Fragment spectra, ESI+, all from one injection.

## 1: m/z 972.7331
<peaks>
264.2686|41 C18H34N+
612.6065|25 C42H78NO+
613.6119|15 C39H81O4+
614.6140|9
628.5995|11
630.6173|100 C42H80NO2+
631.6197|65
632.6220|9
954.7230|24 C54H100NO12+
955.7248|25 C54H101NO12+•
</peaks>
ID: C54H102NO13+; most likely C54H101NO13 as [M+H]+. No structure assigned. Estimated probability 0.94. Observed at 582 s.

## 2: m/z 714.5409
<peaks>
184.0736|94 C5H15NO4P+
265.2567|28
337.2732|100 C21H37O3+
338.2850|30 C24H36N+
339.2888|46 C21H39O3+
378.2762|33
575.5017|62 C37H67O4+
575.5546|25
577.5206|97 C37H69O4+
711.4442|35
</peaks>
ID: Level 3: PC O-32:3 | C40H76NO7P | [M+H]+. Observed at 632 s.

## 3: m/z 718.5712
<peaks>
117.0610|8
133.0905|12
184.0748|100 C12H10NO+
184.1135|13
339.2938|9
530.3018|8
577.5148|9 C37H69O4+
578.5178|9
640.5507|7
716.5237|8
</peaks>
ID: [M+H]+ of PC O-32:1, C40H80NO7P (rule-based lipid annotation). Observed at 758 s.

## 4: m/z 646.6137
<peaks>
141.0795|11
252.2773|25
253.2715|14
262.2534|62 C18H32N+
264.2698|100 C18H34N+
265.2744|16
280.2611|11
282.2797|13 C18H36NO+
283.2787|15
610.5741|12
</peaks>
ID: Lipid: Cer 42:3;O2 (C42H79NO3, [M+H]+). Observed at 763 s.

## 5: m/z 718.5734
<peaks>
97.8858|6
99.0773|5
125.0009|11
137.1362|5
180.1458|5
184.0746|100 C12H10NO+
185.0780|6
339.2938|6
577.5236|14
718.5756|7 C40H81NO7P+ (precursor)
</peaks>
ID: [M+H]+ of PC O-32:1, C40H80NO7P (rule-based lipid annotation). Only the total of carbons and double bonds is known. Observed at 783 s.

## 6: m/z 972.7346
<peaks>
264.2701|75
265.2778|21
282.2792|13 C18H36NO+
612.6107|20 C42H78NO+
613.6146|17
630.6208|100 C42H80NO2+
631.6190|70
632.6290|15
648.6148|16
954.7209|26 C54H100NO12+
</peaks>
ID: Lipid Hex2Cer 42:2;O2 (C54H101NO13, [M+H]+); chains and positions are not fixed. Estimated probability 0.90. Observed at 796 s.

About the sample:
Source given for the study: Pseudomonas aeruginosa group
Instrument: maXis
Run details: material: sputum (uncultured); health: cystic fibrosis
Data set: WinCF pH Experiments
Repository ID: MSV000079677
